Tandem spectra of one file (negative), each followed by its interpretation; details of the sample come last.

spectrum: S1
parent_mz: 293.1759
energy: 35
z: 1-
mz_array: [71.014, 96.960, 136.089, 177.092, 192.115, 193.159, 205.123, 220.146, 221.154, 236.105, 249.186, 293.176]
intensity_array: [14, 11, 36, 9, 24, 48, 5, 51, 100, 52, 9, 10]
label: ["C3H3O2-", null, "C9H12O-•", "C11H13O2-", "C12H16O2-•", "C13H21O-", "C13H17O2- loss of C4H8O2", "C14H20O2-•", "C14H21O2- loss of C3H4O2", "C13H16O4-•", "C16H25O2- loss of CO2", "C17H25O4- (precursor)"]
Call: Composition C17H25O4-; not identified further. Class: Prenol lipids. Eluted at 66 s.

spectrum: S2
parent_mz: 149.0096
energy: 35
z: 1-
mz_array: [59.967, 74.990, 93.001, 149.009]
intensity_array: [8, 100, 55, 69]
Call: Unknown. Eluted at 59 s.

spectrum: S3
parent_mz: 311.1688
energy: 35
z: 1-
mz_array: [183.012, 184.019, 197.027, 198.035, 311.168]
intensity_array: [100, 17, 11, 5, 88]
label: ["C8H7O3S-", "C8H8O3S-•", "C9H9O3S-", null, "C17H27O3S- (precursor)"]
Call: Ion C17H27O3S-, likely [M-H]- of C17H28O3S; structure open. Class: Benzene and substituted derivatives. Eluted at 54 s.
Chance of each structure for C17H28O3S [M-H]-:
  4-undecan-3-ylbenzenesulfonic acid, CCCCCCCCC(CC)c1ccc(S(=O)(=O)O)cc1 (0.13)
  4-undecan-6-ylbenzenesulfonic acid, CCCCCC(CCCCC)c1ccc(S(=O)(=O)O)cc1 (0.11)
  C11-LAS, CCCCCCC(CCCC)c1ccc(S(=O)(=O)O)cc1 (0.07)
  4-undecan-2-ylbenzenesulfonic acid, CCCCCCCCCC(C)c1ccc(S(=O)(=O)O)cc1 (0.07)
  none of these (0.62)

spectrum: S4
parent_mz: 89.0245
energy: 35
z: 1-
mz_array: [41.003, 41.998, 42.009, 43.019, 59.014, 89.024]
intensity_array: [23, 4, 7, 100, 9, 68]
label: ["C2HO- loss of CH4O2", null, null, "C2H3O- loss of CH2O2", "C2H3O2- loss of CH2O", "C3H5O3- (precursor)"]
Call: Composition C3H5O3-; not identified further. Eluted at 59 s.

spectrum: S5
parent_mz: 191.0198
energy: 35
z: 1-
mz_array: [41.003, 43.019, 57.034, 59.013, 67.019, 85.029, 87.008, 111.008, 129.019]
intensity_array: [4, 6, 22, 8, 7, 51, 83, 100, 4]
label: ["C2HO-", "C2H3O-", "C3H5O-", "C2H3O2- acetate or sugar cross-ring ion", "C4H3O-", "C4H5O2-", "C3H3O3-", "C5H3O3- loss of CH4O4", "C5H5O4- loss of CH2O3"]
Call: [M-H]-, C6H8O7, C(C(=O)O)C(O)(CC(=O)O)C(=O)O, Citric acid [level 2]. Belongs to Carboxylic acids and derivatives. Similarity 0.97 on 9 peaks. Eluted at 48 s.

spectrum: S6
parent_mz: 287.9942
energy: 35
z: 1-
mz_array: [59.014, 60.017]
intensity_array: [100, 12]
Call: Unassigned. Eluted at 66 s.

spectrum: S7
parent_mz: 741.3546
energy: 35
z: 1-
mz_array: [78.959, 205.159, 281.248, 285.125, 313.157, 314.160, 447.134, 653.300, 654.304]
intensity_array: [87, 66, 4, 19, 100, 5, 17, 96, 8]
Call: Unknown. Eluted at 64 s.

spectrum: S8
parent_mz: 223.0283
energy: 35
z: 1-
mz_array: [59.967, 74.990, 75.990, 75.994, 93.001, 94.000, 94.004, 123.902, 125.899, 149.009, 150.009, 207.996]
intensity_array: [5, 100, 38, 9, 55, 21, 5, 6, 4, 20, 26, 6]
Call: Unassigned. Eluted at 61 s.

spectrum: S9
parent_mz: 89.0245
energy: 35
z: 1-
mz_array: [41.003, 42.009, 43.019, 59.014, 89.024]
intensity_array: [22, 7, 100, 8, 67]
label: ["C2HO- loss of CH4O2", null, "C2H3O- loss of CH2O2", "C2H3O2- loss of CH2O", "C3H5O3- (precursor)"]
Call: Composition C3H5O3-; not identified further. Eluted at 53 s.

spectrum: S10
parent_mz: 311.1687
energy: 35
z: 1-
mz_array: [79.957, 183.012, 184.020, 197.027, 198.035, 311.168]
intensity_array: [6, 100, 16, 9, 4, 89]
label: [null, "C8H7O3S-", "C8H8O3S-•", "C9H9O3S-", null, "C17H27O3S- (precursor)"]
Call: Ion C17H27O3S-, likely [M-H]- of C17H28O3S; structure open. Class: Benzene and substituted derivatives. Eluted at 59 s.
Chance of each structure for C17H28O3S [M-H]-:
  4-undecan-3-ylbenzenesulfonic acid, CCCCCCCCC(CC)c1ccc(S(=O)(=O)O)cc1 (0.13)
  4-undecan-6-ylbenzenesulfonic acid, CCCCCC(CCCCC)c1ccc(S(=O)(=O)O)cc1 (0.11)
  C11-LAS, CCCCCCC(CCCC)c1ccc(S(=O)(=O)O)cc1 (0.07)
  4-undecan-2-ylbenzenesulfonic acid, CCCCCCCCCC(C)c1ccc(S(=O)(=O)O)cc1 (0.07)
  none of these (0.62)

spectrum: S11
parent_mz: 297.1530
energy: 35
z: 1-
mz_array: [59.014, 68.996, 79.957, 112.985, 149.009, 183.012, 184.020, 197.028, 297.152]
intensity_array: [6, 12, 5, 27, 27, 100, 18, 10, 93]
label: ["C2H3O2-", null, null, null, null, "C8H7O3S-", "C8H8O3S-•", "C9H9O3S-", "C16H25O3S- (precursor)"]
Call: Ion C16H25O3S-, likely [M-H]- of C16H26O3S; structure open. Class: Benzene and substituted derivatives. Eluted at 50 s.

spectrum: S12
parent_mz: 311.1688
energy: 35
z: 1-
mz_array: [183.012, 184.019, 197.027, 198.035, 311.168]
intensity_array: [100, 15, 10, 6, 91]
label: ["C8H7O3S-", "C8H8O3S-•", "C9H9O3S-", null, "C17H27O3S- (precursor)"]
Call: Ion C17H27O3S-, likely [M-H]- of C17H28O3S; structure open. Class: Benzene and substituted derivatives. Eluted at 50 s.
Chance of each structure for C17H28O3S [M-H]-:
  4-undecan-3-ylbenzenesulfonic acid, CCCCCCCCC(CC)c1ccc(S(=O)(=O)O)cc1 (0.13)
  4-undecan-6-ylbenzenesulfonic acid, CCCCCC(CCCCC)c1ccc(S(=O)(=O)O)cc1 (0.11)
  C11-LAS, CCCCCCC(CCCC)c1ccc(S(=O)(=O)O)cc1 (0.07)
  4-undecan-2-ylbenzenesulfonic acid, CCCCCCCCCC(C)c1ccc(S(=O)(=O)O)cc1 (0.07)
  none of these (0.62)

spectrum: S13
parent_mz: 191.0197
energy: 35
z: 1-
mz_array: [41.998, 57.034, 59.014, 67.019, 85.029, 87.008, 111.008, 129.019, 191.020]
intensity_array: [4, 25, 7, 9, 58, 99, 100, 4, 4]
label: [null, "C3H5O-", "C2H3O2- acetate or sugar cross-ring ion", "C4H3O-", "C4H5O2-", "C3H3O3-", "C5H3O3- loss of CH4O4", "C5H5O4- loss of CH2O3", "C6H7O7- (precursor)"]
Call: C6H8O7, seen as [M-H]-. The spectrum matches Citric acid, OC(=O)C(O)(CC(=O)O)CC(=O)O (MSI level 2). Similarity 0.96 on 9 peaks. Eluted at 54 s.

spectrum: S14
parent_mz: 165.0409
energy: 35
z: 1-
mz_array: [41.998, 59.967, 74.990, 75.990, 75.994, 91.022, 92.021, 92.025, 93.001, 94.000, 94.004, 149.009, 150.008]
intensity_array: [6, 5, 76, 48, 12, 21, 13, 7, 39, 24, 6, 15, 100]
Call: Not annotated. Eluted at 62 s.

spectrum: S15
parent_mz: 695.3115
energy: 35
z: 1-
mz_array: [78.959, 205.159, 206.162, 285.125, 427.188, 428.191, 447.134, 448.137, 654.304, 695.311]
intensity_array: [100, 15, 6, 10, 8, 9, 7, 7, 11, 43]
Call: No confident match or formula. Eluted at 60 s.

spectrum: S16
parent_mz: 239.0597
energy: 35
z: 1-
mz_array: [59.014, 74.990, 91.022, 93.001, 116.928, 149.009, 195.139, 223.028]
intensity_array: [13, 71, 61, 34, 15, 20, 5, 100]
label: ["C2H3O2-", "C2H3OS-", "C3H7OS-", "C2H5O2S-", null, "C4H5O6- loss of C4H10S", null, "C7H11O6S- loss of CH4"]
Call: C8H15O6S- fits the precursor and fragments; [M-H]- of C8H16O6S. Structure not assigned. Eluted at 54 s.

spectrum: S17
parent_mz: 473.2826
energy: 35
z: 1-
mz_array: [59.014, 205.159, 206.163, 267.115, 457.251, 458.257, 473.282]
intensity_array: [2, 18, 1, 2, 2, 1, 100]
label: [null, "C14H21O-", null, "C14H20O3P-", "C27H38O4P- loss of CH4", null, "C28H42O4P- (precursor)"]
Call: Ion C28H42O4P-, likely [M-H]- of C28H43O4P; structure open. Eluted at 62 s.
Chance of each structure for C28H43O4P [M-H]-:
  bis(2,4-ditert-butylphenyl) hydrogen phosphate, CC(C)(C)c1ccc(OP(=O)(O)Oc2ccc(C(C)(C)C)cc2C(C)(C)C)c(C(C)(C)C)c1 (0.44)
  bis(3,5-ditert-butyl-4-hydroxyphenyl)phosphinic acid, CC(C)(C)c1cc(P(=O)(O)c2cc(C(C)(C)C)c(O)c(C(C)(C)C)c2)cc(C(C)(C)C)c1O (0.11)
  bis(3,5-ditert-butylphenyl) hydrogen phosphate, CC(C)(C)c1cc(OP(=O)(O)Oc2cc(C(C)(C)C)cc(C(C)(C)C)c2)cc(C(C)(C)C)c1 (0.04)
  none of these (0.41)

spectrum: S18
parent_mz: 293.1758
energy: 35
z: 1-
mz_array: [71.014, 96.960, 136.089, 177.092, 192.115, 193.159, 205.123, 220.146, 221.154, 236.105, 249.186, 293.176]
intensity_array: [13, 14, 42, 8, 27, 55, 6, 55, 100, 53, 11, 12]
label: ["C3H3O2-", null, "C9H12O-•", "C11H13O2-", "C12H16O2-•", "C13H21O-", "C13H17O2- loss of C4H8O2", "C14H20O2-•", "C14H21O2- loss of C3H4O2", "C13H16O4-•", "C16H25O2- loss of CO2", "C17H25O4- (precursor)"]
Call: Composition C17H25O4-; not identified further. Class: Prenol lipids. Eluted at 61 s.

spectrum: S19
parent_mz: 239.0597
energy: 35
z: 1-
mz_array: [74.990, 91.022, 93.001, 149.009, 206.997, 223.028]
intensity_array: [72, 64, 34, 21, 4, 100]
label: ["C2H3OS-", "C3H7OS-", "C2H5O2S-", "C4H5O6- loss of C4H10S", null, "C7H11O6S- loss of CH4"]
Call: Ion C8H15O6S-; neutral C8H16O6S, RDBE 1; structure open. Eluted at 58 s.

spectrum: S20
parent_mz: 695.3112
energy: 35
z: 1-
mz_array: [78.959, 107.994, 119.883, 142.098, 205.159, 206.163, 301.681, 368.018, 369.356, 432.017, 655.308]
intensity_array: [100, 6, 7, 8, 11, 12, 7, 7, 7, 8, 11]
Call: Not annotated. Eluted at 60 s.

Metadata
Organism: Homo sapiens
Instrument: Thermo Orbitrap Fusion Lumos Tribrid
Preparation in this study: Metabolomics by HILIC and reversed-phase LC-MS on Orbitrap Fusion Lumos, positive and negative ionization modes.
Material: CAR-T cells
Method: HILIC negative mode
Treatment: rapamycin (mTOR inhibitor)
Health: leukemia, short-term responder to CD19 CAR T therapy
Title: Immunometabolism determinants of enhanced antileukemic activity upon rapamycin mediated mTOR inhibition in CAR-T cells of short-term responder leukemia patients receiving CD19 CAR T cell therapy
